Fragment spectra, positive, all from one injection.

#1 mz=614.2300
255.0861 / 21 C12H15O6+ | 237.0756 / 7 C12H13O5+ | 145.0497 / 6 C6H9O4+ | 127.0391 / 17 C6H7O3+ |
112.0474 / 7 | 111.0441 / 100 C6H7O2+ | 109.0285 / 17 C6H5O2+ | 97.0284 / 10 C5H5O2+ |
95.0491 / 10 C6H7O+ | 85.0285 / 12 C4H5O2+ | 83.0492 / 23 C5H7O+ | 81.0336 / 5 C5H5O+ |
69.0337 / 5 C4H5O+
Assignment: Likely formula C24H36O17 ([M+NH4]+, ion C24H40NO17+). It comes off at 0.6 min.

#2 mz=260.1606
243.1339 / 48 C11H19N2O4+ (loss of NH3) | 242.1497 / 22 C11H20N3O3+ (loss of H2O) | 242.0657 / 8 | 198.1324 / 6 |
197.1288 / 100 C10H17N2O2+ (loss of CH5NO2) | 165.0547 / 30 | 147.0442 / 21 | 143.1181 / 17 C7H15N2O+ |
132.1021 / 47 C6H14NO2+ | 129.0660 / 28 C5H9N2O2+ | 123.0441 / 30 C7H7O2+ | 119.0493 / 15 C8H7O+ |
102.0549 / 10 C4H8NO2+ | 96.0443 / 79 C5H6NO+ | 86.0965 / 72 C5H12N+ | 86.0601 / 11 C4H8NO+ |
84.0444 / 49 C4H6NO+ | 83.0604 / 9 C4H7N2+
Assignment: Likely formula C11H21N3O4 ([M+H]+, ion C11H22N3O4+). Likely class: Carboxylic acids and derivatives. It comes off at 0.6 min.
Ranked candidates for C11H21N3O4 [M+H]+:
  Gln-Ile, CCC(C)C(NC(=O)C(N)CCC(N)=O)C(=O)O 0.07
  Gln-Leu, CC(C)CC(NC(=O)C(N)CCC(N)=O)C(=O)O 0.06
  something else 0.87

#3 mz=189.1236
172.0968 / 16 C8H14NO3+ (loss of NH3) | 153.0547 / 6 | 144.1212 / 5 | 144.1021 / 34 C7H14NO2+ (loss of CH3NO) |
143.1180 / 73 C7H15N2O+ (loss of CH2O2) | 142.0865 / 6 C7H12NO2+ (loss of CH5NO) | 132.1021 / 49 C6H14NO2+ (loss of C2H3NO) | 130.0501 / 14 C5H8NO3+ (loss of C3H9N) |
126.0915 / 46 C7H12NO+ (loss of CH5NO2) | 125.0599 / 5 C7H9O2+ (loss of CH8N2O) | 101.0597 / 11 C5H9O2+ (loss of C3H8N2O) | 100.0757 / 100 C5H10NO+ (loss of C3H7NO2) |
87.0998 / 5 | 86.0965 / 96 C5H12N+ | 75.0555 / 22 C2H7N2O+ | 72.0446 / 5 C3H6NO+ |
69.0702 / 5 C5H9+ | 55.0547 / 5 C4H7+
Assignment: Ion formula C8H17N2O3+; adduct and structure open. It comes off at 0.6 min.

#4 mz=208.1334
208.1333 / 100 C12H18NO2+ (precursor) | 192.0658 / 7 | 190.0866 / 5 | 181.0973 / 4 |
164.0704 / 4 C9H10NO2+ (loss of C3H8) | 163.0963 / 5 | 148.1122 / 9 C10H14N+ (loss of C2H4O2) | 124.0759 / 7 C7H10NO+ (loss of C5H8O) |
110.0601 / 41 C6H8NO+ (loss of C6H10O) | 108.0808 / 59 C7H10N+ | 103.0390 / 11 | 101.0597 / 36 C5H9O2+ |
89.0597 / 4 | 87.0441 / 15 C4H7O2+ | 83.0492 / 7 C5H7O+ | 70.0654 / 10 C4H8N+ |
59.0496 / 6 C3H7O+ | 55.0547 / 20 C4H7+
Assignment: Ion formula C12H18NO2+; adduct and structure open. It comes off at 0.6 min.

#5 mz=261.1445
243.1339 / 41 C11H19N2O4+ (loss of H2O) | 242.1498 / 14 | 225.1232 / 5 C11H17N2O3+ (loss of 2 H2O) | 198.1324 / 13 |
197.1288 / 100 C10H17N2O2+ (loss of CH2O2 + H2O) | 165.0547 / 7 C9H9O3+ (loss of C2H12N2O2) | 147.0441 / 5 C9H7O2+ | 143.1181 / 12 C7H15N2O+ |
137.0600 / 5 C8H9O2+ | 132.1021 / 49 C6H14NO2+ | 129.0660 / 28 C5H9N2O2+ | 127.0503 / 11 C5H7N2O2+ |
123.0441 / 9 C7H7O2+ | 102.0550 / 11 C4H8NO2+ | 96.0444 / 20 C5H6NO+ | 86.0965 / 64 C5H12N+ |
84.0445 / 51 C4H6NO+ | 83.0604 / 9 C4H7N2+
Assignment: Likely formula C11H20N2O5 ([M+H]+, ion C11H21N2O5+). Likely class: Carboxylic acids and derivatives. It comes off at 0.6 min.
Ranked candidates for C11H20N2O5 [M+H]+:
  glutamylisoleucine, CCC(C)C(NC(=O)C(N)CCC(=O)O)C(=O)O 0.43
  Glu-Leu, CC(C)CC(NC(=O)C(N)CCC(=O)O)C(=O)O 0.03
  gamma-Glu-Ile, CCC(C)C(NC(=O)CCC(N)C(=O)O)C(=O)O 0.03
  something else 0.51

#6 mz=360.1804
360.1802 / 100 C20H26NO5+ (precursor) | 343.1728 / 12 | 342.1699 / 45 C20H24NO4+ (loss of H2O) | 273.1318 / 4 |
272.1280 / 30 C16H18NO3+ (loss of C4H8O2) | 254.1174 / 26 C16H16NO2+ | 228.1017 / 5 C14H14NO2+ | 216.1231 / 6 C10H18NO4+ |
213.1598 / 4 | 185.1653 / 9 | 129.1024 / 7 | 116.0709 / 4 C5H10NO2+ |
100.0757 / 4 C5H10NO+ | 86.0965 / 13 C5H12N+ | 84.0809 / 7 C5H10N+ | 72.0810 / 4 C4H10N+ |
71.0494 / 8 C4H7O+ | 70.0654 / 4 C4H8N+
Assignment: Likely formula C20H25NO5 ([M+H]+, ion C20H26NO5+). It comes off at 0.6 min.

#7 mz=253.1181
253.1180 / 100 C12H17N2O4+ (precursor) | 237.1232 / 5 | 236.1275 / 4 | 236.0918 / 9 C12H14NO4+ (loss of NH3) |
235.1184 / 7 | 219.1126 / 3 | 208.1167 / 5 | 207.1130 / 42 C11H15N2O2+ (loss of CH2O2) |
195.1133 / 11 C10H15N2O2+ (loss of C2H2O2) | 153.1024 / 4 C8H13N2O+ | 137.0600 / 9 C8H9O2+ | 118.0863 / 10 C5H12NO2+ |
111.0442 / 4 C6H7O2+ | 109.0285 / 3 C6H5O2+ | 101.0598 / 9 C5H9O2+ | 96.0444 / 23 C5H6NO+ |
81.0336 / 4 C5H5O+ | 55.0547 / 4 C4H7+
Assignment: Likely formula C12H16N2O4 ([M+H]+, ion C12H17N2O4+). It comes off at 0.6 min.

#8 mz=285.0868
285.0869 / 100 C15H13N2O4+ (precursor) | 268.1300 / 4 | 268.0800 / 16 | 267.0763 / 91 C15H11N2O3+ (loss of H2O) |
240.0860 / 4 | 239.1019 / 8 | 239.0815 / 17 C14H11N2O2+ (loss of CH2O2) | 128.0707 / 9 |
116.0707 / 5 | 113.0822 / 5 | 70.0654 / 6
Assignment: Likely formula C15H12N2O4 ([M+H]+, ion C15H13N2O4+). It comes off at 0.6 min.
Ranked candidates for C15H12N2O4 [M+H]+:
  Griseoluteic acid, COc1ccc(CO)c2nc3cccc(C(=O)O)c3nc12 0.26
  5-(2-hydroxyacetyl)-5,10-dihydrophenazine-1-carboxylic acid, O=C(O)c1cccc2c1Nc1ccccc1N2C(=O)CO 0.04
  something else 0.70

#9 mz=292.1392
292.1396 / 4 C12H22NO7+ (precursor) | 260.1144 / 5 | 257.1021 / 4 C12H17O6+ (loss of H2O + NH3) | 113.0822 / 6 |
112.0474 / 7 | 111.0441 / 100 C6H7O2+ | 83.0492 / 13 C5H7O+ | 81.0336 / 8 C5H5O+ |
70.0654 / 6
Assignment: Likely formula C12H18O7 ([M+NH4]+, ion C12H22NO7+). It comes off at 0.6 min.

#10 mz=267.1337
267.1336 / 100 C13H19N2O4+ (precursor) | 250.1070 / 9 C13H16NO4+ (loss of NH3) | 224.0913 / 4 C11H14NO4+ (loss of C2H5N) | 169.0971 / 4 C8H13N2O2+ (loss of C5H6O2) |
168.0768 / 5 | 168.0656 / 8 C8H10NO3+ (loss of C5H9NO) | 167.1181 / 8 C9H15N2O+ | 167.0816 / 19 C8H11N2O2+ |
165.0545 / 5 C9H9O3+ | 150.0553 / 5 C8H8NO2+ | 141.0663 / 5 C6H9N2O2+ | 123.0442 / 14 C7H7O2+ |
113.9638 / 7 | 101.0598 / 17 C5H9O2+ | 96.0443 / 8 C5H6NO+ | 87.0441 / 5 C4H7O2+ |
81.0335 / 4 C5H5O+ | 55.0547 / 10 C4H7+
Assignment: Likely formula C13H18N2O4 ([M+H]+, ion C13H19N2O4+). It comes off at 0.6 min.
Ranked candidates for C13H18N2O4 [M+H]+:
  2-(4-aminobutanoylamino)-3-(4-hydroxyphenyl)propanoic acid, NCCCC(=O)NC(Cc1ccc(O)cc1)C(=O)O 0.08
  CC(CC(N)=O)NC(Cc1ccc(O)cc1)C(=O)O 0.03
  something else 0.89

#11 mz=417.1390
255.0863 / 27 C12H15O6+ | 237.0756 / 11 C12H13O5+ | 153.0547 / 17 C8H9O3+ | 151.0391 / 15 C8H7O3+ |
145.0497 / 23 C6H9O4+ | 139.0393 / 17 C7H7O3+ | 127.0391 / 87 C6H7O3+ | 111.0441 / 74 C6H7O2+ |
109.0285 / 74 C6H5O2+ | 99.0441 / 39 C5H7O2+ | 97.0284 / 100 C5H5O2+ | 95.0491 / 27 C6H7O+ |
89.0597 / 12 C4H9O2+ | 87.0441 / 12 C4H7O2+ | 85.0285 / 58 C4H5O2+ | 83.0493 / 19 C5H7O+ |
81.0336 / 32 C5H5O+ | 69.0338 / 26 C4H5O+
Assignment: Ion formula C18H25O11+; adduct and structure open. It comes off at 0.7 min.

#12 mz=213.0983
213.0979 / 4 C8H13N4O3+ (precursor) | 197.0924 / 11 | 196.0972 / 5 | 196.0606 / 5 |
186.1070 / 7 | 185.1036 / 100 C7H13N4O2+ (loss of CO) | 179.0816 / 7 | 170.0799 / 30 C6H10N4O2+• |
169.0609 / 17 C7H9N2O3+ (loss of CH4N2) | 168.1020 / 5 | 168.0656 / 19 | 150.0551 / 7 |
126.0551 / 5 C6H8NO2+ (loss of C2H5N3O) | 125.0713 / 5 C6H9N2O+ (loss of C2H4N2O2) | 113.0822 / 5 C4H9N4+
Assignment: Likely formula C8H12N4O3 ([M+H]+, ion C8H13N4O3+). It comes off at 0.7 min.
Ranked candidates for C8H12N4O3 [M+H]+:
  CN(C=O)c1c(N)n(C)c(=O)n(C)c1=O 0.48
  something else 0.52

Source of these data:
Sample origin: Homo sapiens
Instrument: Q Exactive
Study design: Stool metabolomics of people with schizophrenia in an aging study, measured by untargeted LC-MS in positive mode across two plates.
Material: stool
Method: positive mode, Q Exactive
Clinical group: schizophrenia
Project: Schizophrenia and aging study
